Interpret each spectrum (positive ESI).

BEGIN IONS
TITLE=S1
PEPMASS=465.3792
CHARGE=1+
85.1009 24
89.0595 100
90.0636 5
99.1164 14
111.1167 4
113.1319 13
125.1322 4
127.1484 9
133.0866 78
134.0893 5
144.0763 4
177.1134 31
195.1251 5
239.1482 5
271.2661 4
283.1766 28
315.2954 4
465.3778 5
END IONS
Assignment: Likely formula C25H52O7 ([M+H]+, ion C25H53O7+). Class: Organooxygen compounds. Confidence 0.98. Retention time: 6.0 min.
Possible structures for C25H52O7 [M+H]+ (probability): CCCCCCCCCCCCCOCCOCCOCCOCCOCCOCCO: 0.30 | CC(C)CCCCCCCCCCOCCOCCOCCOCCOCCOCCO: 0.05 | not listed: 0.65
Fragment ions: 465.3778 = C25H53O7+ precursor | 283.1766 = C12H27O7+ loss of C13H26 | 239.1482 = C10H23O6+ | 127.1484 = C9H19+ | 113.1319 = C8H17+ | 111.1167 = C8H15+ | 99.1164 = C7H15+ | 85.1009 = C6H13+

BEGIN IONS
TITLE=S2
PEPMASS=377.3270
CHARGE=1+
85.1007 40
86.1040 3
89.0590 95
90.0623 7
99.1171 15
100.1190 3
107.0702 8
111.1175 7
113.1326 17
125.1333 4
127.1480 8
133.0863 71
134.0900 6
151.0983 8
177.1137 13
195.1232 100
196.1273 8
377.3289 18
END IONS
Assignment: Likely formula C21H44O5 ([M+H]+, ion C21H45O5+). Class: Organooxygen compounds. Confidence 1.00. Retention time: 6.1 min.
Possible structures for C21H44O5 [M+H]+ (probability): 2-[2-[2-(2-tridecoxyethoxy)ethoxy]ethoxy]ethanol, CCCCCCCCCCCCCOCCOCCOCCOCCO: 0.43 | 2-[2-[2-[2-(11-methyldodecoxy)ethoxy]ethoxy]ethoxy]ethanol, CC(C)CCCCCCCCCCOCCOCCOCCOCCO: 0.05 | not listed: 0.52
Fragment ions: 377.3289 = C21H45O5+ precursor | 195.1232 = C8H19O5+ loss of C13H26 | 127.1480 = C9H19+ | 113.1326 = C8H17+ | 111.1175 = C8H15+ | 107.0702 = C4H11O3+ | 99.1171 = C7H15+ | 85.1007 = C6H13+

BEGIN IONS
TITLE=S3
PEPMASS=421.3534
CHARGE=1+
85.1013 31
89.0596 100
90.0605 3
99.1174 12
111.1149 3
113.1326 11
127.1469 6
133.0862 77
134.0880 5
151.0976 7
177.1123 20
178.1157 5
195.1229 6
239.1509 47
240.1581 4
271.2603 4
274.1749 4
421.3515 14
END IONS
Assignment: Likely formula C23H48O6 ([M+H]+, ion C23H49O6+). Class: Organooxygen compounds. Confidence 0.95. Retention time: 6.1 min.
Possible structures for C23H48O6 [M+H]+ (probability): 2-[2-[2-[2-(2-tridecoxyethoxy)ethoxy]ethoxy]ethoxy]ethanol, CCCCCCCCCCCCCOCCOCCOCCOCCOCCO: 0.46 | CC(C)CC(C)CC(C)CC(C)COCCOCCOCCOCCOCCO: 0.04 | CC(C)CC(C)CCCC(C)CCOCCOCCOCCOCCOCCO: 0.03 | not listed: 0.47
Fragment ions: 421.3515 = C23H49O6+ precursor | 195.1229 = C8H19O5+ | 151.0976 = C6H15O4+ | 113.1326 = C8H17+ | 99.1174 = C7H15+ | 85.1013 = C6H13+

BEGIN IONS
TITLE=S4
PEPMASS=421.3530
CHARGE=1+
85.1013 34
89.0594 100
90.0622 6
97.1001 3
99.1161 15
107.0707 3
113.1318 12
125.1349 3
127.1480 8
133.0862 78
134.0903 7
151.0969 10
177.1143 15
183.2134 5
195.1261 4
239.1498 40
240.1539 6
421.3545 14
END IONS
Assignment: Likely formula C23H48O6 ([M+H]+, ion C23H49O6+). Class: Organooxygen compounds. Confidence 0.95. Retention time: 6.1 min.
Possible structures for C23H48O6 [M+H]+ (probability): 2-[2-[2-[2-(2-tridecoxyethoxy)ethoxy]ethoxy]ethoxy]ethanol, CCCCCCCCCCCCCOCCOCCOCCOCCOCCO: 0.46 | CC(C)CC(C)CC(C)CC(C)COCCOCCOCCOCCOCCO: 0.04 | CC(C)CC(C)CCCC(C)CCOCCOCCOCCOCCOCCO: 0.03 | not listed: 0.47
Fragment ions: 421.3545 = C23H49O6+ precursor | 239.1498 = C10H23O6+ loss of C13H26 | 151.0969 = C6H15O4+ | 127.1480 = C9H19+ | 113.1318 = C8H17+ | 99.1161 = C7H15+ | 85.1013 = C6H13+

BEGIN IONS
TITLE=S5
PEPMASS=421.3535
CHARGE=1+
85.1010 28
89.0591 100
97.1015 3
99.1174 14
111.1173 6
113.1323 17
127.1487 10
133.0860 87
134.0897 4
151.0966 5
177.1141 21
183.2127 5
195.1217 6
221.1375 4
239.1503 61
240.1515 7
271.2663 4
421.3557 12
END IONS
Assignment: Likely formula C23H48O6 ([M+H]+, ion C23H49O6+). Class: Organooxygen compounds. Confidence 0.95. Retention time: 6.1 min.
Possible structures for C23H48O6 [M+H]+ (probability): 2-[2-[2-[2-(2-tridecoxyethoxy)ethoxy]ethoxy]ethoxy]ethanol, CCCCCCCCCCCCCOCCOCCOCCOCCOCCO: 0.46 | CC(C)CC(C)CC(C)CC(C)COCCOCCOCCOCCOCCO: 0.04 | CC(C)CC(C)CCCC(C)CCOCCOCCOCCOCCOCCO: 0.03 | not listed: 0.47
Fragment ions: 421.3557 = C23H49O6+ precursor | 151.0966 = C6H15O4+ | 127.1487 = C9H19+ | 113.1323 = C8H17+ | 111.1173 = C8H15+ | 99.1174 = C7H15+ | 85.1010 = C6H13+

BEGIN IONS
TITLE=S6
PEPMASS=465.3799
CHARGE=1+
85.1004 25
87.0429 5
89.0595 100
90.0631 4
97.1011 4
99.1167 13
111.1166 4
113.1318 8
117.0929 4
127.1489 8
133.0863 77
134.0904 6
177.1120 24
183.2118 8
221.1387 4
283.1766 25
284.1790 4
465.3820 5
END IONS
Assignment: Likely formula C25H52O7 ([M+H]+, ion C25H53O7+). Class: Organooxygen compounds. Confidence 0.99. Retention time: 6.1 min.
Possible structures for C25H52O7 [M+H]+ (probability): CCCCCCCCCCCCCOCCOCCOCCOCCOCCOCCO: 0.30 | CC(C)CCCCCCCCCCOCCOCCOCCOCCOCCOCCO: 0.05 | not listed: 0.65
Fragment ions: 465.3820 = C25H53O7+ precursor | 283.1766 = C12H27O7+ loss of C13H26 | 183.2118 = C13H27+ | 127.1489 = C9H19+ | 113.1318 = C8H17+ | 111.1166 = C8H15+ | 99.1167 = C7H15+ | 97.1011 = C7H13+ | 85.1004 = C6H13+

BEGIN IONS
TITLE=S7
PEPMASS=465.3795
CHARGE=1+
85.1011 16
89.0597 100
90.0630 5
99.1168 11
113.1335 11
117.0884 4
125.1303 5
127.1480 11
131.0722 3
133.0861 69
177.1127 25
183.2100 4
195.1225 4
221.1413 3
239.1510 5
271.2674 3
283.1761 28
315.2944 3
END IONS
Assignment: Likely formula C25H52O7 ([M+H]+, ion C25H53O7+). Class: Organooxygen compounds. Confidence 0.98. Retention time: 6.1 min.
Possible structures for C25H52O7 [M+H]+ (probability): CCCCCCCCCCCCCOCCOCCOCCOCCOCCOCCO: 0.30 | CC(C)CCCCCCCCCCOCCOCCOCCOCCOCCOCCO: 0.05 | not listed: 0.65
Fragment ions: 283.1761 = C12H27O7+ loss of C13H26 | 195.1225 = C8H19O5+ | 183.2100 = C13H27+ | 127.1480 = C9H19+ | 113.1335 = C8H17+ | 99.1168 = C7H15+ | 85.1011 = C6H13+

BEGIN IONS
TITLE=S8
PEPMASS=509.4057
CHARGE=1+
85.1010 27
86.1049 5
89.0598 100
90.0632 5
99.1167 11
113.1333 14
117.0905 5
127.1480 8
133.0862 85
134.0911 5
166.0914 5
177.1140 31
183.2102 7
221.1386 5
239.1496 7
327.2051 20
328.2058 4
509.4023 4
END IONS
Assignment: Likely formula C27H56O8 ([M+H]+, ion C27H57O8+). Class: Organooxygen compounds. Confidence 0.98. Retention time: 6.1 min.
Possible structures for C27H56O8 [M+H]+ (probability): CCCCCCCCCCCCCOCCOCCOCCOCCOCCOCCOCCO: 0.13 | CC(C)CCCCCCCCCCOCCOCCOCCOCCOCCOCCOCCO: 0.09 | not listed: 0.78
Fragment ions: 509.4023 = C27H57O8+ precursor | 239.1496 = C10H23O6+ | 183.2102 = C13H27+ | 127.1480 = C9H19+ | 117.0905 = C6H13O2+ | 113.1333 = C8H17+ | 99.1167 = C7H15+ | 85.1010 = C6H13+

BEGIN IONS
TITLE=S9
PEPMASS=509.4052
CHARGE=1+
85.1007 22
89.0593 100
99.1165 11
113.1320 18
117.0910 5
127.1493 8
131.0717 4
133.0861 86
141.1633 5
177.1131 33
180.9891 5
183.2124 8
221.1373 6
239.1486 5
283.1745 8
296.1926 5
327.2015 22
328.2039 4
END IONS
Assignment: Likely formula C27H56O8 ([M+H]+, ion C27H57O8+). Class: Organooxygen compounds. Confidence 0.97. Retention time: 6.2 min.
Possible structures for C27H56O8 [M+H]+ (probability): CCCCCCCCCCCCCOCCOCCOCCOCCOCCOCCOCCO: 0.13 | CC(C)CCCCCCCCCCOCCOCCOCCOCCOCCOCCOCCO: 0.09 | not listed: 0.78
Fragment ions: 327.2015 = C14H31O8+ loss of C13H26 | 283.1745 = C12H27O7+ | 239.1486 = C10H23O6+ | 141.1633 = C10H21+ | 127.1493 = C9H19+ | 117.0910 = C6H13O2+ | 113.1320 = C8H17+ | 99.1165 = C7H15+ | 85.1007 = C6H13+

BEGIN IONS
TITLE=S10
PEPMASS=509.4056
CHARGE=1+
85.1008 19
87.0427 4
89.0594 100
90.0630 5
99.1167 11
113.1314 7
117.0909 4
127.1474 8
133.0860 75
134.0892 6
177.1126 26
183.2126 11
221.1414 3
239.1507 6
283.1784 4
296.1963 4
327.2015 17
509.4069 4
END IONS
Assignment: Likely formula C27H56O8 ([M+H]+, ion C27H57O8+). Class: Organooxygen compounds. Confidence 0.98. Retention time: 6.2 min.
Possible structures for C27H56O8 [M+H]+ (probability): CCCCCCCCCCCCCOCCOCCOCCOCCOCCOCCOCCO: 0.13 | CC(C)CCCCCCCCCCOCCOCCOCCOCCOCCOCCOCCO: 0.09 | not listed: 0.78
Fragment ions: 509.4069 = C27H57O8+ precursor | 327.2015 = C14H31O8+ loss of C13H26 | 127.1474 = C9H19+ | 117.0909 = C6H13O2+ | 99.1167 = C7H15+ | 85.1008 = C6H13+

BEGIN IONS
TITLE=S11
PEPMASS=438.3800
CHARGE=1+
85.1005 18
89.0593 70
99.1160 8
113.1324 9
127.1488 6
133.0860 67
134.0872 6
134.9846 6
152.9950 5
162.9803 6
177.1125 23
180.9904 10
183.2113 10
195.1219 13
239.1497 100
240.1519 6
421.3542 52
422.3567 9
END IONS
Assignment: Likely formula C23H48O6 ([M+NH4]+, ion C23H52NO6+). Class: Organooxygen compounds. Confidence 0.98. Retention time: 6.2 min.
Possible structures for C23H48O6 [M+NH4]+ (probability): 2-[2-[2-[2-(2-tridecoxyethoxy)ethoxy]ethoxy]ethoxy]ethanol, CCCCCCCCCCCCCOCCOCCOCCOCCOCCO: 0.30 | not listed: 0.70
Fragment ions: 421.3542 = C23H49O6+ loss of NH3 | 239.1497 = C10H23O6+ loss of C13H29N | 183.2113 = C13H27+ | 127.1488 = C9H19+ | 113.1324 = C8H17+ | 99.1160 = C7H15+ | 85.1005 = C6H13+

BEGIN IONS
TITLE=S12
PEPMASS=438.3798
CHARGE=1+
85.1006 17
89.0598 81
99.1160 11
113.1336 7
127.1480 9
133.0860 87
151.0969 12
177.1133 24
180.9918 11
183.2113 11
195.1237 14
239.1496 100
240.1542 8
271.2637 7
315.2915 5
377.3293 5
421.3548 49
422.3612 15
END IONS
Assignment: Likely formula C23H48O6 ([M+NH4]+, ion C23H52NO6+). Class: Organooxygen compounds. Confidence 0.98. Retention time: 6.2 min.
Possible structures for C23H48O6 [M+NH4]+ (probability): 2-[2-[2-[2-(2-tridecoxyethoxy)ethoxy]ethoxy]ethoxy]ethanol, CCCCCCCCCCCCCOCCOCCOCCOCCOCCO: 0.30 | not listed: 0.70
Fragment ions: 239.1496 = C10H23O6+ loss of C13H29N | 195.1237 = C8H19O5+ | 183.2113 = C13H27+ | 151.0969 = C6H15O4+ | 127.1480 = C9H19+ | 99.1160 = C7H15+ | 85.1006 = C6H13+

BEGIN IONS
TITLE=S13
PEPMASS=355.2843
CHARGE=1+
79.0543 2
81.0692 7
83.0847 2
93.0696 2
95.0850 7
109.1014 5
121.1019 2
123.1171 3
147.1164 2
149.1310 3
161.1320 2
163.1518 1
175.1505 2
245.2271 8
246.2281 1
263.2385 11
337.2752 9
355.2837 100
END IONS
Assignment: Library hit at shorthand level: MG 18:2 | C21H38O4 | [M+H]+. Compound class: monoacylglycerol. Retention time: 6.2 min.
Fragment ions: 355.2837 = C21H39O4+ precursor | 337.2752 = C21H37O3+ loss of H2O | 245.2271 = C18H29+ loss of C3H10O4 | 161.1320 = C12H17+ loss of C9H22O4 | 147.1164 = C11H15+ | 123.1171 = C9H15+ | 121.1019 = C9H13+ | 109.1014 = C8H13+ | 95.0850 = C7H11+ | 93.0696 = C7H9+ | 83.0847 = C6H11+ | 81.0692 = C6H9+ | 79.0543 = C6H7+

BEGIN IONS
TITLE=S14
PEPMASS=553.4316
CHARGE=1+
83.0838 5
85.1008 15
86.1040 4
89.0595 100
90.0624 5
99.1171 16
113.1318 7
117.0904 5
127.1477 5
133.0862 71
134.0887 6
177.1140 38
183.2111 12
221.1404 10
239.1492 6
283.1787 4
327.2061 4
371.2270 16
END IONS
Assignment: Likely formula C29H60O9 ([M+H]+, ion C29H61O9+). Class: Organooxygen compounds. Confidence 0.95. Retention time: 6.3 min.
Possible structures for C29H60O9 [M+H]+ (probability): CCCCCCCCCCCCCOCCOCCOCCOCCOCCOCCOCCOCCO: 0.36 | CC(C)CCCCCCCCCCOCCOCCOCCOCCOCCOCCOCCOCCO: 0.05 | not listed: 0.59
Fragment ions: 371.2270 = C16H35O9+ loss of C13H26 | 239.1492 = C10H23O6+ | 183.2111 = C13H27+ | 133.0862 = C6H13O3+ | 127.1477 = C9H19+ | 117.0904 = C6H13O2+ | 113.1318 = C8H17+ | 99.1171 = C7H15+ | 89.0595 = C4H9O2+ | 85.1008 = C6H13+

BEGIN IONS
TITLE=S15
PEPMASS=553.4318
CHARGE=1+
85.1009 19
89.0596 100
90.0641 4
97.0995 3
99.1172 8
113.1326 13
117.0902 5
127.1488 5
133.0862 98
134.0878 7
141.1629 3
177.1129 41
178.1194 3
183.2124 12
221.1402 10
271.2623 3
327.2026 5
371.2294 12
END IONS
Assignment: Likely formula C29H60O9 ([M+H]+, ion C29H61O9+). Class: Organooxygen compounds. Confidence 0.96. Retention time: 6.3 min.
Possible structures for C29H60O9 [M+H]+ (probability): CCCCCCCCCCCCCOCCOCCOCCOCCOCCOCCOCCOCCO: 0.36 | CC(C)CCCCCCCCCCOCCOCCOCCOCCOCCOCCOCCOCCO: 0.05 | not listed: 0.59
Fragment ions: 371.2294 = C16H35O9+ loss of C13H26 | 327.2026 = C14H31O8+ | 177.1129 = C8H17O4+ | 133.0862 = C6H13O3+ | 127.1488 = C9H19+ | 117.0902 = C6H13O2+ | 113.1326 = C8H17+ | 99.1172 = C7H15+ | 89.0596 = C4H9O2+ | 85.1009 = C6H13+

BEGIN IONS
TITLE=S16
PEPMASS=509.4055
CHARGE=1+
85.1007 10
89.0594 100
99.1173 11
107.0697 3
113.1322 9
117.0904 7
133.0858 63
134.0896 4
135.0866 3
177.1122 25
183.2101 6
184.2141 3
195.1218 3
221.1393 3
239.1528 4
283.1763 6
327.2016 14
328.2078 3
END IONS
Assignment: Likely formula C27H56O8 ([M+H]+, ion C27H57O8+). Class: Organooxygen compounds. Confidence 0.97. Retention time: 6.3 min.
Possible structures for C27H56O8 [M+H]+ (probability): CCCCCCCCCCCCCOCCOCCOCCOCCOCCOCCOCCO: 0.13 | CC(C)CCCCCCCCCCOCCOCCOCCOCCOCCOCCOCCO: 0.09 | not listed: 0.78
Fragment ions: 327.2016 = C14H31O8+ loss of C13H26 | 283.1763 = C12H27O7+ | 183.2101 = C13H27+ | 117.0904 = C6H13O2+ | 113.1322 = C8H17+ | 99.1173 = C7H15+ | 85.1007 = C6H13+

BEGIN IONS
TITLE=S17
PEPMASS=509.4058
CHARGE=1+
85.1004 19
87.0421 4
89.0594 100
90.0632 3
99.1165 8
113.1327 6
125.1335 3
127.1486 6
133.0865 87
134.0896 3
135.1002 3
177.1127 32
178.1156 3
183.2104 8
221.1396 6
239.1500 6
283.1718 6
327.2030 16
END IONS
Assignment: Likely formula C27H56O8 ([M+H]+, ion C27H57O8+). Class: Organooxygen compounds. Confidence 0.98. Retention time: 6.3 min.
Possible structures for C27H56O8 [M+H]+ (probability): CCCCCCCCCCCCCOCCOCCOCCOCCOCCOCCOCCO: 0.13 | CC(C)CCCCCCCCCCOCCOCCOCCOCCOCCOCCOCCO: 0.09 | not listed: 0.78
Fragment ions: 327.2030 = C14H31O8+ loss of C13H26 | 239.1500 = C10H23O6+ | 183.2104 = C13H27+ | 127.1486 = C9H19+ | 113.1327 = C8H17+ | 99.1165 = C7H15+ | 85.1004 = C6H13+

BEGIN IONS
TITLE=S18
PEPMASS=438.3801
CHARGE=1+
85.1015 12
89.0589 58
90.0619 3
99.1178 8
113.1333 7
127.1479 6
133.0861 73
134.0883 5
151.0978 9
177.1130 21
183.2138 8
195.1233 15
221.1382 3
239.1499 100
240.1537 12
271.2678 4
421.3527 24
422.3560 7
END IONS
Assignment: Likely formula C23H48O6 ([M+NH4]+, ion C23H52NO6+). Class: Organooxygen compounds. Confidence 0.98. Retention time: 6.3 min.
Possible structures for C23H48O6 [M+NH4]+ (probability): 2-[2-[2-[2-(2-tridecoxyethoxy)ethoxy]ethoxy]ethoxy]ethanol, CCCCCCCCCCCCCOCCOCCOCCOCCOCCO: 0.30 | not listed: 0.70
Fragment ions: 421.3527 = C23H49O6+ loss of NH3 | 239.1499 = C10H23O6+ loss of C13H29N | 195.1233 = C8H19O5+ | 127.1479 = C9H19+ | 113.1333 = C8H17+ | 99.1178 = C7H15+ | 85.1015 = C6H13+

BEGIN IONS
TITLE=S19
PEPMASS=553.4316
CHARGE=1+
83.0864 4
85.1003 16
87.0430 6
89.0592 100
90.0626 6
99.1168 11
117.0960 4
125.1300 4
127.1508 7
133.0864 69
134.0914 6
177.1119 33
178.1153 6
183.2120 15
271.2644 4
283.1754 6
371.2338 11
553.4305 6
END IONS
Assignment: Likely formula C29H60O9 ([M+H]+, ion C29H61O9+). Class: Organooxygen compounds. Confidence 0.95. Retention time: 6.3 min.
Possible structures for C29H60O9 [M+H]+ (probability): CCCCCCCCCCCCCOCCOCCOCCOCCOCCOCCOCCOCCO: 0.36 | CC(C)CCCCCCCCCCOCCOCCOCCOCCOCCOCCOCCOCCO: 0.05 | not listed: 0.59
Fragment ions: 553.4305 = C29H61O9+ precursor | 283.1754 = C12H27O7+ | 271.2644 = C17H35O2+ | 177.1119 = C8H17O4+ | 133.0864 = C6H13O3+ | 99.1168 = C7H15+ | 89.0592 = C4H9O2+

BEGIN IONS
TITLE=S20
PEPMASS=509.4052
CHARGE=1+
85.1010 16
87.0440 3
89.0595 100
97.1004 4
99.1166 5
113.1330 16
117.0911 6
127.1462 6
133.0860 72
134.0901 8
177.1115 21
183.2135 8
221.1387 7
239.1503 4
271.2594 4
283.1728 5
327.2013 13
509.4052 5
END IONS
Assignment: Likely formula C27H56O8 ([M+H]+, ion C27H57O8+). Class: Organooxygen compounds. Confidence 0.97. Retention time: 6.3 min.
Possible structures for C27H56O8 [M+H]+ (probability): CCCCCCCCCCCCCOCCOCCOCCOCCOCCOCCOCCO: 0.13 | CC(C)CCCCCCCCCCOCCOCCOCCOCCOCCOCCOCCO: 0.09 | not listed: 0.78
Fragment ions: 509.4052 = C27H57O8+ precursor | 327.2013 = C14H31O8+ loss of C13H26 | 117.0911 = C6H13O2+ | 113.1330 = C8H17+ | 99.1166 = C7H15+ | 97.1004 = C7H13+ | 85.1010 = C6H13+

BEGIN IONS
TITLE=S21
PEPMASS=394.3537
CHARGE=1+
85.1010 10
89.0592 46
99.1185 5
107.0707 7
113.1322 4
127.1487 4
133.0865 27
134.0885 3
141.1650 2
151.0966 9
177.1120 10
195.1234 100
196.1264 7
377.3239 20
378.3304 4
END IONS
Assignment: Likely formula C21H44O5 ([M+NH4]+, ion C21H48NO5+). Class: Organooxygen compounds. Confidence 0.95. Retention time: 6.3 min.
Possible structures for C21H44O5 [M+NH4]+ (probability): 2-[2-[2-(2-tridecoxyethoxy)ethoxy]ethoxy]ethanol, CCCCCCCCCCCCCOCCOCCOCCOCCO: 0.30 | 2-[2-[2-[2-(11-methyldodecoxy)ethoxy]ethoxy]ethoxy]ethanol, CC(C)CCCCCCCCCCOCCOCCOCCOCCO: 0.05 | not listed: 0.65
Fragment ions: 195.1234 = C8H19O5+ loss of C13H29N | 151.0966 = C6H15O4+ | 113.1322 = C8H17+ | 107.0707 = C4H11O3+ | 85.1010 = C6H13+

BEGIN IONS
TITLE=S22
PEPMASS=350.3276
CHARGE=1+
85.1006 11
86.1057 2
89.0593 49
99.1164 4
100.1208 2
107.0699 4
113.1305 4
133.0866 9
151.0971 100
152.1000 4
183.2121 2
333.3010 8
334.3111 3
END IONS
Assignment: Likely formula C19H40O4 ([M+NH4]+, ion C19H44NO4+). Class: Organooxygen compounds. Confidence 0.91. Retention time: 6.4 min.
Possible structures for C19H40O4 [M+NH4]+ (probability): 2-[2-(2-tridecoxyethoxy)ethoxy]ethanol, CCCCCCCCCCCCCOCCOCCOCCO: 0.50 | 2-[2-(2-tridecan-2-yloxyethoxy)ethoxy]ethanol, CCCCCCCCCCCC(C)OCCOCCOCCO: 0.09 | not listed: 0.41
Fragment ions: 333.3010 = C19H41O4+ loss of NH3 | 151.0971 = C6H15O4+ loss of C13H29N | 99.1164 = C7H15+ | 85.1006 = C6H13+

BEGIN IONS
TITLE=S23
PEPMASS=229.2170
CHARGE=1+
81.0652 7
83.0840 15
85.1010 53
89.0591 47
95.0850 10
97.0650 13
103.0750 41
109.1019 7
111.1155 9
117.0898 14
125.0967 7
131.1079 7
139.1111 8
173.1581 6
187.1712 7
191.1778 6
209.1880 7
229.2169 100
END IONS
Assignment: Likely formula C14H28O2 ([M+H]+, ion C14H29O2+). Class: Fatty Acyls. Confidence 0.95. Retention time: 6.4 min.
Possible structures for C14H28O2 [M+H]+ (probability): Ethyl dodecanoate, CCCCCCCCCCCC(=O)OCC: 0.08 | Myristic acid, CCCCCCCCCCCCCC(=O)O: 0.07 | not listed: 0.85
Fragment ions: 229.2169 = C14H29O2+ precursor | 125.0967 = C8H13O+ loss of C6H16O | 109.1019 = C8H13+ loss of C6H16O2 | 103.0750 = C5H11O2+ loss of C9H18 | 97.0650 = C6H9O+ loss of C8H20O | 95.0850 = C7H11+ loss of C7H18O2 | 85.1010 = C6H13+ loss of C8H16O2

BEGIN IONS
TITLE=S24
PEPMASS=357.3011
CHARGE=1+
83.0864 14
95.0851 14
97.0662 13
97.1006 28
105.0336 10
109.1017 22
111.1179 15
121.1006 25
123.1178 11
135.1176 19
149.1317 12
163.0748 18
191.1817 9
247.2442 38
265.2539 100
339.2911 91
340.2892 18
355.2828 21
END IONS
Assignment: Likely formula C21H40O4 ([M+H]+, ion C21H41O4+). Class: Glycerolipids. Confidence 0.95. Retention time: 6.7 min.
Fragment ions: 339.2911 = C21H39O3+ loss of H2O | 265.2539 = C18H33O+ loss of C3H8O3 | 149.1317 = C11H17+ | 135.1176 = C10H15+ | 123.1178 = C9H15+ | 121.1006 = C9H13+ | 111.1179 = C8H15+ | 109.1017 = C8H13+ | 105.0336 = C7H5O+ | 97.1006 = C7H13+ | 95.0851 = C7H11+ | 83.0864 = C6H11+

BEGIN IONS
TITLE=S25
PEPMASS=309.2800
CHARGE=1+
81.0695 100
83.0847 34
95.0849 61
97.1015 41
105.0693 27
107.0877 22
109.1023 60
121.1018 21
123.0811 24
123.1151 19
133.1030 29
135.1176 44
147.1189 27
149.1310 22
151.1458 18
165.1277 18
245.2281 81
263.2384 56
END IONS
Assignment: The ion is C20H37O2+. Class: Fatty Acyls. Confidence 1.00. Retention time: 6.8 min.
Fragment ions: 263.2384 = C18H31O+ loss of C2H6O | 165.1277 = C11H17O+ loss of C9H20O | 135.1176 = C10H15+ loss of C10H22O2 | 123.0811 = C8H11O+ loss of C12H26O | 121.1018 = C9H13+ loss of C11H24O2 | 105.0693 = C8H9+ | 97.1015 = C7H13+ | 95.0849 = C7H11+ | 83.0847 = C6H11+ | 81.0695 = C6H9+

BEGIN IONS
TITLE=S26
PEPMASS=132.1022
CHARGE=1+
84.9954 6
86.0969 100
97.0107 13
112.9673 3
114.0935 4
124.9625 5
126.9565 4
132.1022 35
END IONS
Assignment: Likely formula C6H13NO2 ([M+H]+, ion C6H14NO2+). Class: Carboxylic acids and derivatives. Confidence 0.99. Retention time: 6.9 min.
Possible structures for C6H13NO2 [M+H]+ (probability): Leucine, CC(C)CC(N)C(=O)O: 0.47 | not listed: 0.53
Fragment ions: 132.1022 = C6H14NO2+ precursor | 86.0969 = C5H12N+ loss of CH2O2

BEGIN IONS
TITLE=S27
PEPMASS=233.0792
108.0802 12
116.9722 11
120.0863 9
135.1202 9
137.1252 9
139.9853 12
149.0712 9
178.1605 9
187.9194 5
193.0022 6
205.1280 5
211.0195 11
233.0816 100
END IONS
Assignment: Unassigned. Retention time: 6.9 min.

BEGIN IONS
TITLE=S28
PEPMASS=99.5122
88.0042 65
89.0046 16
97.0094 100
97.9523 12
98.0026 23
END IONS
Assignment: Unassigned. Retention time: 7.1 min.

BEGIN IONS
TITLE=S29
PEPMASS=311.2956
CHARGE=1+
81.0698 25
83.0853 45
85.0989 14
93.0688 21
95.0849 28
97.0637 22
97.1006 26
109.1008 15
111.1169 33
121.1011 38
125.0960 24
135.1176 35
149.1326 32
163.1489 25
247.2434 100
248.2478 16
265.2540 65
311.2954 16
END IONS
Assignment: Likely formula C20H38O2 ([M+H]+, ion C20H39O2+). Class: Fatty Acyls. Confidence 0.96. Retention time: 7.2 min.
Fragment ions: 311.2954 = C20H39O2+ precursor | 265.2540 = C18H33O+ loss of C2H6O | 247.2434 = C18H31+ loss of C2H8O2 | 163.1489 = C12H19+ loss of C8H20O2 | 149.1326 = C11H17+ loss of C9H22O2 | 135.1176 = C10H15+ loss of C10H24O2 | 125.0960 = C8H13O+ loss of C12H26O | 121.1011 = C9H13+ loss of C11H26O2 | 111.1169 = C8H15+ | 109.1008 = C8H13+ | 97.1006 = C7H13+ | 95.0849 = C7H11+ | 83.0853 = C6H11+ | 81.0698 = C6H9+

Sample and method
Organism or sample type: Homo sapiens
Acquired on: maXis
Sample: extract: ethanol extraction; clinical group: rotavirus vaccine non-responder; material: stool; recent antibiotic use: <6 months
Title: CMI - UVA Fecal Metabolomics 10.11.2018
Tags: CMI, GNPS, Fecal, Metabolomics
